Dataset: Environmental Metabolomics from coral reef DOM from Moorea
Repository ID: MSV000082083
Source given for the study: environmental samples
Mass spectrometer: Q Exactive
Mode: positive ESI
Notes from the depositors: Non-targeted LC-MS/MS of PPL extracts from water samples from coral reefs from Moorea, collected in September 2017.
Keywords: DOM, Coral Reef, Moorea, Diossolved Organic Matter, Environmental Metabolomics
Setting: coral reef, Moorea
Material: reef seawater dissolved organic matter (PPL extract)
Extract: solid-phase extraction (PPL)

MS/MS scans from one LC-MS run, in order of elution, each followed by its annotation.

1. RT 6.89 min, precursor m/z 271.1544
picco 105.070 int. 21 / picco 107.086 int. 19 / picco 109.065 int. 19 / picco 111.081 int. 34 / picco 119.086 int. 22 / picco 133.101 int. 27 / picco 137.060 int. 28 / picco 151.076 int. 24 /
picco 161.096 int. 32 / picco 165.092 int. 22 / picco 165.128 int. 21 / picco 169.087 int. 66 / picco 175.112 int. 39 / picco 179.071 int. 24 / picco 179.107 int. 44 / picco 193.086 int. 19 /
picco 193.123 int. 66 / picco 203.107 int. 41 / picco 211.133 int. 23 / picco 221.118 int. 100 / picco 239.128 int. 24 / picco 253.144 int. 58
Composition C14H23O5+; not identified further. Estimated probability 1.00.
Assigned peaks: m/z 253.144 C14H21O4+; m/z 239.128 C13H19O4+; m/z 221.118 C13H17O3+; m/z 211.133 C12H19O3+; m/z 203.107 C13H15O2+; m/z 193.123 C12H17O2+; m/z 193.086 C11H13O3+; m/z 179.107 C11H15O2+; m/z 175.112 C12H15O+; m/z 169.087 C9H13O3+; m/z 165.128 C11H17O+; m/z 165.092 C10H13O2+; m/z 161.096 C11H13O+; m/z 151.076 C9H11O2+; m/z 137.060 C8H9O2+; m/z 133.101 C10H13+; m/z 119.086 C9H11+; m/z 111.081 C7H11O+; m/z 109.065 C7H9O+; m/z 107.086 C8H11+; m/z 105.070 C8H9+

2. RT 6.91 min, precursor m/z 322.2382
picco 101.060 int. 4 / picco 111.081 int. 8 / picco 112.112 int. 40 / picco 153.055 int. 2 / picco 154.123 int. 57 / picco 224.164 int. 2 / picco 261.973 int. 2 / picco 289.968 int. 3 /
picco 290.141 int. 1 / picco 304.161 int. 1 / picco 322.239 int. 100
Composition C19H32NO3+; not identified further. Estimated probability 0.97.
Assigned peaks: m/z 322.239 C19H32NO3+ (precursor); m/z 154.123 C9H16NO+; m/z 112.112 C7H14N+; m/z 111.081 C7H11O+; m/z 101.060 C5H9O2+

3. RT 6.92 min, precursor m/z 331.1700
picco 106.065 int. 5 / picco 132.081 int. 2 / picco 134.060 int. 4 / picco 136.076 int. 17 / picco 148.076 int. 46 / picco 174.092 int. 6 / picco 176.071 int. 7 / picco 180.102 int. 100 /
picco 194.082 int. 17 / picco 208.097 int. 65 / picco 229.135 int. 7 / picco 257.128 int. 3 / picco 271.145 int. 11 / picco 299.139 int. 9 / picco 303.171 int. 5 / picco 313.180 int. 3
Unknown.

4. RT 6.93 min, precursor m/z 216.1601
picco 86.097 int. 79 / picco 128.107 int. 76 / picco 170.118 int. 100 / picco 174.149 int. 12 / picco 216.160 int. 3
[M+H]+ of C11H21NO3: Ethyl 3-(N-butylacetamido)propionate, CCCCN(CCC(=O)OCC)C(C)=O. Class: Carboxylic acids and derivatives. Estimated probability 0.96.
Possible structures for C11H21NO3 [M+H]+ (probability): Ethyl 3-(N-butylacetamido)propionate, CCCCN(CCC(=O)OCC)C(C)=O 96%; not listed 4%
Assigned peaks: m/z 216.160 C11H22NO3+ (precursor); m/z 174.149 C9H20NO2+; m/z 170.118 C9H16NO2+; m/z 128.107 C7H14NO+; m/z 86.097 C5H12N+

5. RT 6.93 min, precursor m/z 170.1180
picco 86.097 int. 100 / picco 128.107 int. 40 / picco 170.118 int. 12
Composition C9H16NO2+; not identified further. May be an in-source fragment. Estimated probability 0.99.
Assigned peaks: m/z 170.118 C9H16NO2+ (precursor); m/z 128.107 C7H14NO+; m/z 86.097 C5H12N+

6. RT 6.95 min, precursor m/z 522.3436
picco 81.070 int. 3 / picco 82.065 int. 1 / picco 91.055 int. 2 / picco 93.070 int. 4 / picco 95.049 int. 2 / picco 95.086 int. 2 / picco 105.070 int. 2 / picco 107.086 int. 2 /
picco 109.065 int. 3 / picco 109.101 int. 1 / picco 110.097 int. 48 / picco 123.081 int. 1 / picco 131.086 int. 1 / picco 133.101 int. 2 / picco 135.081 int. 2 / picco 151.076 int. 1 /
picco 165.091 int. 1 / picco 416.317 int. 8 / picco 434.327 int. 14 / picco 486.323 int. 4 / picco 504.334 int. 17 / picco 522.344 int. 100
Composition C29H48NO7+; not identified further. Estimated probability 0.99.
Assigned peaks: m/z 522.344 C29H48NO7+ (precursor); m/z 504.334 C29H46NO6+; m/z 486.323 C29H44NO5+; m/z 434.327 C26H44NO4+; m/z 416.317 C26H42NO3+; m/z 135.081 C9H11O+; m/z 110.097 C7H12N+; m/z 109.065 C7H9O+; m/z 107.086 C8H11+; m/z 105.070 C8H9+; m/z 95.086 C7H11+; m/z 93.070 C7H9+; m/z 91.055 C7H7+; m/z 81.070 C6H9+

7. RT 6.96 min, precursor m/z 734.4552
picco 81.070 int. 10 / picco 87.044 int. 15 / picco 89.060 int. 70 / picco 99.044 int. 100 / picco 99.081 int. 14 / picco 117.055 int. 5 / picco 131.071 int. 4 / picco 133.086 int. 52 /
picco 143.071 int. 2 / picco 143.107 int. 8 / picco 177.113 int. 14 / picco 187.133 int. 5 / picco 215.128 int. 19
Ion C33H68NO16+, likely [M+NH4]+ of C33H64O16; structure open. Estimated probability 0.97.
Assigned peaks: m/z 215.128 C11H19O4+; m/z 187.133 C10H19O3+; m/z 177.113 C8H17O4+; m/z 143.107 C8H15O2+; m/z 133.086 C6H13O3+; m/z 131.071 C6H11O3+; m/z 117.055 C5H9O3+; m/z 99.081 C6H11O+; m/z 99.044 C5H7O2+; m/z 89.060 C4H9O2+; m/z 87.044 C4H7O2+; m/z 81.070 C6H9+

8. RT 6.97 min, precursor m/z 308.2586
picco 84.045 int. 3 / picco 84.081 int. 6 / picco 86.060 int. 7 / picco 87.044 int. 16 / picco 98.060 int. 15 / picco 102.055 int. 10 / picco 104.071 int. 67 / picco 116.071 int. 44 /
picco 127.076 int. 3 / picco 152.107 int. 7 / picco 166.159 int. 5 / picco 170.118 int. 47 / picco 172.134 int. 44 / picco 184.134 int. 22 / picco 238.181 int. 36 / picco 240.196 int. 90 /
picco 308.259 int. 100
Composition C19H34NO2+; not identified further. Estimated probability 1.00.
Assigned peaks: m/z 308.259 C19H34NO2+ (precursor); m/z 240.196 C14H26NO2+; m/z 238.181 C14H24NO2+; m/z 184.134 C10H18NO2+; m/z 172.134 C9H18NO2+; m/z 170.118 C9H16NO2+; m/z 166.159 C11H20N+; m/z 152.107 C9H14NO+; m/z 116.071 C5H10NO2+; m/z 104.071 C4H10NO2+; m/z 102.055 C4H8NO2+; m/z 98.060 C5H8NO+; m/z 87.044 C4H7O2+; m/z 86.060 C4H8NO+; m/z 84.081 C5H10N+

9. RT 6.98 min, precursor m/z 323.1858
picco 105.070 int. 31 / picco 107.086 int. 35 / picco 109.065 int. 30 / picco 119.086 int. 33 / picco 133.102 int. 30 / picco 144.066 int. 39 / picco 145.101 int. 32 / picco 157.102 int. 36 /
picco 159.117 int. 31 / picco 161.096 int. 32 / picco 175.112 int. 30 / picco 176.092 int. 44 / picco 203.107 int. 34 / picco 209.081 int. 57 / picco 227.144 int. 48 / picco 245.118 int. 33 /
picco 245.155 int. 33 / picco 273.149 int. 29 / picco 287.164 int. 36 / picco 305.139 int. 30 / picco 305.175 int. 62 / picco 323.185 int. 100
Composition C18H27O5+; not identified further. Estimated probability 0.98.
Assigned peaks: m/z 323.185 C18H27O5+ (precursor); m/z 305.175 C18H25O4+; m/z 287.164 C18H23O3+; m/z 273.149 C17H21O3+; m/z 245.155 C16H21O2+; m/z 245.118 C15H17O3+; m/z 227.144 C16H19O+; m/z 209.081 C11H13O4+; m/z 203.107 C13H15O2+; m/z 175.112 C12H15O+; m/z 161.096 C11H13O+; m/z 159.117 C12H15+; m/z 157.102 C12H13+; m/z 145.101 C11H13+; m/z 133.102 C10H13+; m/z 119.086 C9H11+; m/z 109.065 C7H9O+; m/z 107.086 C8H11+; m/z 105.070 C8H9+

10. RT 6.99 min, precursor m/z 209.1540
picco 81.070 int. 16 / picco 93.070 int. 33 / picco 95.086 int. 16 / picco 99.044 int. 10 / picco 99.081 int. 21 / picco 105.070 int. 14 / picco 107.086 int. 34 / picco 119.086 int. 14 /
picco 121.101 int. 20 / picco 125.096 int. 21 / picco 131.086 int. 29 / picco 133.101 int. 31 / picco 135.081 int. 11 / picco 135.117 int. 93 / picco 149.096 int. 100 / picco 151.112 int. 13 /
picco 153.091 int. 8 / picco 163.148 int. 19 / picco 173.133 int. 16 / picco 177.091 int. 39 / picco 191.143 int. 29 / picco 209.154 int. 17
Composition C13H21O2+; not identified further. Estimated probability 1.00.
Assigned peaks: m/z 209.154 C13H21O2+ (precursor); m/z 191.143 C13H19O+; m/z 173.133 C13H17+; m/z 163.148 C12H19+; m/z 153.091 C9H13O2+; m/z 151.112 C10H15O+; m/z 149.096 C10H13O+; m/z 135.117 C10H15+; m/z 135.081 C9H11O+; m/z 133.101 C10H13+; m/z 131.086 C10H11+; m/z 125.096 C8H13O+; m/z 121.101 C9H13+; m/z 119.086 C9H11+; m/z 107.086 C8H11+; m/z 105.070 C8H9+; m/z 99.081 C6H11O+; m/z 99.044 C5H7O2+; m/z 95.086 C7H11+; m/z 93.070 C7H9+; m/z 81.070 C6H9+

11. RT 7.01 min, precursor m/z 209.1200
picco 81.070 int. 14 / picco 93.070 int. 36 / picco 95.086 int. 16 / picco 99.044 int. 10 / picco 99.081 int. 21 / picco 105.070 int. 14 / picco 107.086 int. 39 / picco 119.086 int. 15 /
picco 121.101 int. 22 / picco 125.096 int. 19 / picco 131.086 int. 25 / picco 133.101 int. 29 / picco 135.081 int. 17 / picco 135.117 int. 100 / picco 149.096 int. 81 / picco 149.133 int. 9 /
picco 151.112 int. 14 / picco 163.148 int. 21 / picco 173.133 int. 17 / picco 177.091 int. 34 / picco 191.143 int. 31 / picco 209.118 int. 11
Composition C12H17O3+; not identified further. Estimated probability 0.92.
Assigned peaks: m/z 209.118 C12H17O3+ (precursor); m/z 177.091 C11H13O2+; m/z 151.112 C10H15O+; m/z 149.096 C10H13O+; m/z 135.117 C10H15+; m/z 135.081 C9H11O+; m/z 133.101 C10H13+; m/z 131.086 C10H11+; m/z 125.096 C8H13O+; m/z 121.101 C9H13+; m/z 119.086 C9H11+; m/z 107.086 C8H11+; m/z 105.070 C8H9+; m/z 99.081 C6H11O+; m/z 99.044 C5H7O2+; m/z 95.086 C7H11+; m/z 93.070 C7H9+; m/z 81.070 C6H9+

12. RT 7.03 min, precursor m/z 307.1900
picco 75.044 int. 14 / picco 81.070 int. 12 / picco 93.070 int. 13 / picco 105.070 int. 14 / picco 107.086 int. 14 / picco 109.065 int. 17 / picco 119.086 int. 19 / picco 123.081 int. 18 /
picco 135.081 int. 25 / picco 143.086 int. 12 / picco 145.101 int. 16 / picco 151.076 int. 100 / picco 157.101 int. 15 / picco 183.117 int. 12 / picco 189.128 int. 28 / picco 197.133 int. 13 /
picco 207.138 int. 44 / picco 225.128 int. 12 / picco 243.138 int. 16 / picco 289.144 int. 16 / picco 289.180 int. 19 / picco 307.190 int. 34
Composition C18H27O4+; not identified further. Estimated probability 1.00.
Assigned peaks: m/z 307.190 C18H27O4+ (precursor); m/z 289.180 C18H25O3+; m/z 243.138 C16H19O2+; m/z 225.128 C16H17O+; m/z 207.138 C13H19O2+; m/z 197.133 C15H17+; m/z 189.128 C13H17O+; m/z 157.101 C12H13+; m/z 151.076 C9H11O2+; m/z 145.101 C11H13+; m/z 143.086 C11H11+; m/z 135.081 C9H11O+; m/z 123.081 C8H11O+; m/z 119.086 C9H11+; m/z 109.065 C7H9O+; m/z 107.086 C8H11+; m/z 105.070 C8H9+; m/z 93.070 C7H9+; m/z 81.070 C6H9+; m/z 75.044 C3H7O2+

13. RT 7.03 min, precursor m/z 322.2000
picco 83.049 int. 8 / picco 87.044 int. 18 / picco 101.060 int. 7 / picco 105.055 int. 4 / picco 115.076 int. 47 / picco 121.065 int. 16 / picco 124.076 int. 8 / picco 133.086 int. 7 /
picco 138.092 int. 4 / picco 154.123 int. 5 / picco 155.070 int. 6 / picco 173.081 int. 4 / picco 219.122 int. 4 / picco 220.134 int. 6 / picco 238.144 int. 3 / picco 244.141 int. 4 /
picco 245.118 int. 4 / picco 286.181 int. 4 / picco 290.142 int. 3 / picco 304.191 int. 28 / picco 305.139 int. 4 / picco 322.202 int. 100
Composition C18H28NO4+; not identified further. Estimated probability 1.00.
Assigned peaks: m/z 322.202 C18H28NO4+ (precursor); m/z 304.191 C18H26NO3+; m/z 286.181 C18H24NO2+; m/z 245.118 C15H17O3+; m/z 238.144 C13H20NO3+; m/z 220.134 C13H18NO2+; m/z 173.081 C8H13O4+; m/z 155.070 C8H11O3+; m/z 154.123 C9H16NO+; m/z 138.092 C8H12NO+; m/z 124.076 C7H10NO+; m/z 121.065 C8H9O+; m/z 115.076 C6H11O2+; m/z 105.055 C4H9O3+; m/z 101.060 C5H9O2+; m/z 87.044 C4H7O2+; m/z 83.049 C5H7O+

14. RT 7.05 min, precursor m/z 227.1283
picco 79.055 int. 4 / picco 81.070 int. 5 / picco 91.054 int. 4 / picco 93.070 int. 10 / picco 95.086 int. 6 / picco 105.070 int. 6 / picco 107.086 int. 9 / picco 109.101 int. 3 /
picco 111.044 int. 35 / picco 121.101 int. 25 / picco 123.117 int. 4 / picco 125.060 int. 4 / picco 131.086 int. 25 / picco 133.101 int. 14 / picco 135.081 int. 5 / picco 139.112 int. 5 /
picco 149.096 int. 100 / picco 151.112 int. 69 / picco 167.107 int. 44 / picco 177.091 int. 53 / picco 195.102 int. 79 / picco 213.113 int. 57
Level 3: related to the [M+H]+ ion of Methyl jasmonate, CCC=CCC1C(=O)CCC1CC(=O)OC, with +O -CH2 (+1.9793 Da). Ion C12H19O4+, neutral C12H18O4. The link is tentative.
Assigned peaks: m/z 195.102 C11H15O3+; m/z 177.091 C11H13O2+; m/z 167.107 C10H15O2+; m/z 151.112 C10H15O+; m/z 149.096 C10H13O+; m/z 135.081 C9H11O+; m/z 133.101 C10H13+; m/z 131.086 C10H11+; m/z 125.060 C7H9O2+; m/z 123.117 C9H15+; m/z 121.101 C9H13+; m/z 111.044 C6H7O2+; m/z 109.101 C8H13+; m/z 107.086 C8H11+; m/z 105.070 C8H9+; m/z 95.086 C7H11+; m/z 93.070 C7H9+; m/z 91.054 C7H7+; m/z 81.070 C6H9+; m/z 79.055 C6H7+

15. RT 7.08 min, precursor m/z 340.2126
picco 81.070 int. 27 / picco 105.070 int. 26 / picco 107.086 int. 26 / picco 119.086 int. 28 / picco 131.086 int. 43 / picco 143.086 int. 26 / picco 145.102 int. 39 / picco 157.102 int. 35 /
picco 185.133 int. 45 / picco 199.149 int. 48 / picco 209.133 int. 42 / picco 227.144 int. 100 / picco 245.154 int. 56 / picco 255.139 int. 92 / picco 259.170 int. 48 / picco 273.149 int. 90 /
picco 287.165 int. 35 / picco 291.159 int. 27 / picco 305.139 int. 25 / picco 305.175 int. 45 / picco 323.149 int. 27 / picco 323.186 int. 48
Composition C18H30NO5+; not identified further. Estimated probability 1.00.
Assigned peaks: m/z 323.186 C18H27O5+; m/z 305.175 C18H25O4+; m/z 291.159 C17H23O4+; m/z 287.165 C18H23O3+; m/z 273.149 C17H21O3+; m/z 259.170 C17H23O2+; m/z 255.139 C17H19O2+; m/z 245.154 C16H21O2+; m/z 227.144 C16H19O+; m/z 209.133 C16H17+; m/z 199.149 C15H19+; m/z 185.133 C14H17+; m/z 157.102 C12H13+; m/z 145.102 C11H13+; m/z 143.086 C11H11+; m/z 131.086 C10H11+; m/z 119.086 C9H11+; m/z 107.086 C8H11+; m/z 105.070 C8H9+; m/z 81.070 C6H9+

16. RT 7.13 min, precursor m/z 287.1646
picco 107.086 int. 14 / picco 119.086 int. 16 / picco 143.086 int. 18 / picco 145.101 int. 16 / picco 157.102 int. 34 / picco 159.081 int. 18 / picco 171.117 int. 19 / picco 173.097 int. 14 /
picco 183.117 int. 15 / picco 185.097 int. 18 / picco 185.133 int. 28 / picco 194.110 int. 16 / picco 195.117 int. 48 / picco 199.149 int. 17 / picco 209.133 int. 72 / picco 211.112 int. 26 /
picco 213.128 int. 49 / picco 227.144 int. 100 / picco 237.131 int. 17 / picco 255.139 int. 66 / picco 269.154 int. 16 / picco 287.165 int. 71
Composition C18H23O3+; not identified further. Estimated probability 1.00.
Assigned peaks: m/z 287.165 C18H23O3+ (precursor); m/z 269.154 C18H21O2+; m/z 255.139 C17H19O2+; m/z 227.144 C16H19O+; m/z 213.128 C15H17O+; m/z 211.112 C15H15O+; m/z 209.133 C16H17+; m/z 199.149 C15H19+; m/z 195.117 C15H15+; m/z 194.110 C15H14+•; m/z 185.133 C14H17+; m/z 185.097 C13H13O+; m/z 183.117 C14H15+; m/z 173.097 C12H13O+; m/z 171.117 C13H15+; m/z 159.081 C11H11O+; m/z 157.102 C12H13+; m/z 145.101 C11H13+; m/z 143.086 C11H11+; m/z 119.086 C9H11+; m/z 107.086 C8H11+

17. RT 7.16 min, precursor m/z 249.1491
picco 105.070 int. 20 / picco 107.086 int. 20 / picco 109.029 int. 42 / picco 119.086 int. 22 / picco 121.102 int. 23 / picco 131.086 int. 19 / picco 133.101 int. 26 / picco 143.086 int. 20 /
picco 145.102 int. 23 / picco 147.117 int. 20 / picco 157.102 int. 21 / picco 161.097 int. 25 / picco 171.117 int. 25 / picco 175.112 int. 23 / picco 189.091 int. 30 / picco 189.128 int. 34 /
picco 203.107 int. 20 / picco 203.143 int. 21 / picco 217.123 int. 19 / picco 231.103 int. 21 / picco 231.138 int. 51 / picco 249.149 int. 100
Composition C15H21O3+; not identified further. Estimated probability 1.00.
Assigned peaks: m/z 249.149 C15H21O3+ (precursor); m/z 231.138 C15H19O2+; m/z 217.123 C14H17O2+; m/z 203.143 C14H19O+; m/z 203.107 C13H15O2+; m/z 189.128 C13H17O+; m/z 189.091 C12H13O2+; m/z 175.112 C12H15O+; m/z 171.117 C13H15+; m/z 161.097 C11H13O+; m/z 157.102 C12H13+; m/z 147.117 C11H15+; m/z 145.102 C11H13+; m/z 143.086 C11H11+; m/z 133.101 C10H13+; m/z 131.086 C10H11+; m/z 121.102 C9H13+; m/z 119.086 C9H11+; m/z 109.029 C6H5O2+; m/z 107.086 C8H11+; m/z 105.070 C8H9+

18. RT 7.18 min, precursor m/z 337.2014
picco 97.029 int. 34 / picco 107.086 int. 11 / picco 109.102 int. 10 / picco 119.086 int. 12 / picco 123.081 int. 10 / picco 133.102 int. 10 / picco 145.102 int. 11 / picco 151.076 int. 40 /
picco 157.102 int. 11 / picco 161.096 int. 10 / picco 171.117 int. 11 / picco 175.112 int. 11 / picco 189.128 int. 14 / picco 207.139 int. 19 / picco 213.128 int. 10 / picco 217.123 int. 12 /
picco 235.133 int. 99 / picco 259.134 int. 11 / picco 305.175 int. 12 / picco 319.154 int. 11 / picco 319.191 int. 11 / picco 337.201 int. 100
Composition C19H29O5+; not identified further. Estimated probability 1.00.
Assigned peaks: m/z 337.201 C19H29O5+ (precursor); m/z 319.191 C19H27O4+; m/z 305.175 C18H25O4+; m/z 259.134 C16H19O3+; m/z 235.133 C14H19O3+; m/z 217.123 C14H17O2+; m/z 207.139 C13H19O2+; m/z 189.128 C13H17O+; m/z 175.112 C12H15O+; m/z 171.117 C13H15+; m/z 161.096 C11H13O+; m/z 157.102 C12H13+; m/z 151.076 C9H11O2+; m/z 145.102 C11H13+; m/z 133.102 C10H13+; m/z 123.081 C8H11O+; m/z 119.086 C9H11+; m/z 109.102 C8H13+; m/z 107.086 C8H11+; m/z 97.029 C5H5O2+

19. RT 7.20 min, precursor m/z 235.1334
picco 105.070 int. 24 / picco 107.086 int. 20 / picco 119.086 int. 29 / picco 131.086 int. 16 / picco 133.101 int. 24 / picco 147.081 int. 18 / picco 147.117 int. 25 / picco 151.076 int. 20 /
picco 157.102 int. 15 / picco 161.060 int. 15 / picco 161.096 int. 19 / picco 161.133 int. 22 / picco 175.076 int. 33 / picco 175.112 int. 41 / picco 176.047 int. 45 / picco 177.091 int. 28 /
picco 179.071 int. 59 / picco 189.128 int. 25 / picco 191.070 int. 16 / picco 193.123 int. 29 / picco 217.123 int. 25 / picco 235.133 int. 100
Composition C14H19O3+; not identified further. Estimated probability 1.00. Possibly an in-source product of 18.
Assigned peaks: m/z 235.133 C14H19O3+ (precursor); m/z 217.123 C14H17O2+; m/z 193.123 C12H17O2+; m/z 191.070 C11H11O3+; m/z 189.128 C13H17O+; m/z 179.071 C10H11O3+; m/z 177.091 C11H13O2+; m/z 175.112 C12H15O+; m/z 175.076 C11H11O2+; m/z 161.133 C12H17+; m/z 161.096 C11H13O+; m/z 161.060 C10H9O2+; m/z 157.102 C12H13+; m/z 151.076 C9H11O2+; m/z 147.117 C11H15+; m/z 147.081 C10H11O+; m/z 133.101 C10H13+; m/z 131.086 C10H11+; m/z 119.086 C9H11+; m/z 107.086 C8H11+; m/z 105.070 C8H9+

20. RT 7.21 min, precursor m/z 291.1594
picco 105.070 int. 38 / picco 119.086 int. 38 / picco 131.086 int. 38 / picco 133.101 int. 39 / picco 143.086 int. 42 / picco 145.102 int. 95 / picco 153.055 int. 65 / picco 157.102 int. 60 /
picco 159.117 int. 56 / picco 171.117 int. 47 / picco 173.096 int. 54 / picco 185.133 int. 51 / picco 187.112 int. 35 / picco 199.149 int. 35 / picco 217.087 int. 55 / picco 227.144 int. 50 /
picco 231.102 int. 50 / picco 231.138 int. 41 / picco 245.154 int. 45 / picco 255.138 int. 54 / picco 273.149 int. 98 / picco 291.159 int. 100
Composition C17H23O4+; not identified further. Estimated probability 1.00.
Assigned peaks: m/z 291.159 C17H23O4+ (precursor); m/z 273.149 C17H21O3+; m/z 255.138 C17H19O2+; m/z 245.154 C16H21O2+; m/z 231.138 C15H19O2+; m/z 231.102 C14H15O3+; m/z 227.144 C16H19O+; m/z 217.087 C13H13O3+; m/z 199.149 C15H19+; m/z 187.112 C13H15O+; m/z 185.133 C14H17+; m/z 173.096 C12H13O+; m/z 171.117 C13H15+; m/z 159.117 C12H15+; m/z 157.102 C12H13+; m/z 153.055 C8H9O3+; m/z 145.102 C11H13+; m/z 143.086 C11H11+; m/z 133.101 C10H13+; m/z 131.086 C10H11+; m/z 119.086 C9H11+; m/z 105.070 C8H9+

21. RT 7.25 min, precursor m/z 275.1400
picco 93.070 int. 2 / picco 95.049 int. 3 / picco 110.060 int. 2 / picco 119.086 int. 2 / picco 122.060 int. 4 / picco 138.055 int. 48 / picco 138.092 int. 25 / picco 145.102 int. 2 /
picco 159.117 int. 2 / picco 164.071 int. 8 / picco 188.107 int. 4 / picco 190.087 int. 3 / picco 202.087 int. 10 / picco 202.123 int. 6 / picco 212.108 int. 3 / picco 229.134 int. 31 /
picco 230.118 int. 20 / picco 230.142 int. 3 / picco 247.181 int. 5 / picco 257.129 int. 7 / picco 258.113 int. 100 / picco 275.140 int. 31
Ion C15H19N2O3+, likely [M+H]+ of C15H18N2O3; structure open. Estimated probability 0.83.
Assigned peaks: m/z 275.140 C15H19N2O3+ (precursor); m/z 258.113 C15H16NO3+; m/z 257.129 C15H17N2O2+; m/z 230.118 C14H16NO2+; m/z 229.134 C14H17N2O+; m/z 202.123 C13H16NO+; m/z 202.087 C12H12NO2+; m/z 164.071 C9H10NO2+; m/z 138.092 C8H12NO+; m/z 138.055 C7H8NO2+

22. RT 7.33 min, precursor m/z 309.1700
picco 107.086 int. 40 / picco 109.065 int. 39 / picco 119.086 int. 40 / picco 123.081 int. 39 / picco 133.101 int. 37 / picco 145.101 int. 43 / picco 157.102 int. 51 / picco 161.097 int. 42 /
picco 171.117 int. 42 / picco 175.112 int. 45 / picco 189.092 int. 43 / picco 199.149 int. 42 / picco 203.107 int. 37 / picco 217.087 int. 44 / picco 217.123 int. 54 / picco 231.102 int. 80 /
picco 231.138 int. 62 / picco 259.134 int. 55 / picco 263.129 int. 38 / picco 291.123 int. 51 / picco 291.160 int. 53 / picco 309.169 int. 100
Composition C17H25O5+; not identified further. Estimated probability 0.99.
Assigned peaks: m/z 309.169 C17H25O5+ (precursor); m/z 291.160 C17H23O4+; m/z 263.129 C15H19O4+; m/z 259.134 C16H19O3+; m/z 231.138 C15H19O2+; m/z 231.102 C14H15O3+; m/z 217.123 C14H17O2+; m/z 203.107 C13H15O2+; m/z 199.149 C15H19+; m/z 189.092 C12H13O2+; m/z 175.112 C12H15O+; m/z 171.117 C13H15+; m/z 161.097 C11H13O+; m/z 157.102 C12H13+; m/z 145.101 C11H13+; m/z 133.101 C10H13+; m/z 123.081 C8H11O+; m/z 119.086 C9H11+; m/z 109.065 C7H9O+; m/z 107.086 C8H11+

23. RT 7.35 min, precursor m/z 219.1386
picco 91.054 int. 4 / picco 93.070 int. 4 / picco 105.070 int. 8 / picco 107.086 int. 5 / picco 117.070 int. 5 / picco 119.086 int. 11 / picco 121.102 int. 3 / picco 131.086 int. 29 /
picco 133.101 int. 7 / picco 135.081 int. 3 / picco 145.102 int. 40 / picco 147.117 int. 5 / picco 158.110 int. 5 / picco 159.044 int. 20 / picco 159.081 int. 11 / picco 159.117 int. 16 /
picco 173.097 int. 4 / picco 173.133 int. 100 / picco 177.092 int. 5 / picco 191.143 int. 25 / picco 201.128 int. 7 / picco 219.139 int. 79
Composition C14H19O2+; not identified further. Estimated probability 1.00.
Assigned peaks: m/z 219.139 C14H19O2+ (precursor); m/z 201.128 C14H17O+; m/z 191.143 C13H19O+; m/z 177.092 C11H13O2+; m/z 173.133 C13H17+; m/z 159.117 C12H15+; m/z 159.081 C11H11O+; m/z 147.117 C11H15+; m/z 145.102 C11H13+; m/z 133.101 C10H13+; m/z 131.086 C10H11+; m/z 119.086 C9H11+; m/z 117.070 C9H9+; m/z 107.086 C8H11+; m/z 105.070 C8H9+

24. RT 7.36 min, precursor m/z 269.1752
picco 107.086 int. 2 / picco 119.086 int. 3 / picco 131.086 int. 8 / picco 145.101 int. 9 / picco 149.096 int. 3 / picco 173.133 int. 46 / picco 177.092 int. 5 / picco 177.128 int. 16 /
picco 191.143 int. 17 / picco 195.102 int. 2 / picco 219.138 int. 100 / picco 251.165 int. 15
Ion C15H25O4+, likely [M+H]+ of C15H24O4; structure open. Estimated probability 0.97.
Assigned peaks: m/z 251.165 C15H23O3+; m/z 219.138 C14H19O2+; m/z 191.143 C13H19O+; m/z 177.128 C12H17O+; m/z 173.133 C13H17+; m/z 145.101 C11H13+; m/z 131.086 C10H11+

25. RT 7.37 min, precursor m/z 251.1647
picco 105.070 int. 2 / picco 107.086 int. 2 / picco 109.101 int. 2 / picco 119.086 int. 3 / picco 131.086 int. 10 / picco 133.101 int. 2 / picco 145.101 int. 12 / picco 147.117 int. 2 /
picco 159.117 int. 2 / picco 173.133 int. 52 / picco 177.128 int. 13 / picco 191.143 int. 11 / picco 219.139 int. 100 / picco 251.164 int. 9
Composition C15H23O3+; not identified further. Estimated probability 1.00.
Assigned peaks: m/z 251.164 C15H23O3+ (precursor); m/z 219.139 C14H19O2+; m/z 191.143 C13H19O+; m/z 177.128 C12H17O+; m/z 173.133 C13H17+; m/z 145.101 C11H13+; m/z 131.086 C10H11+
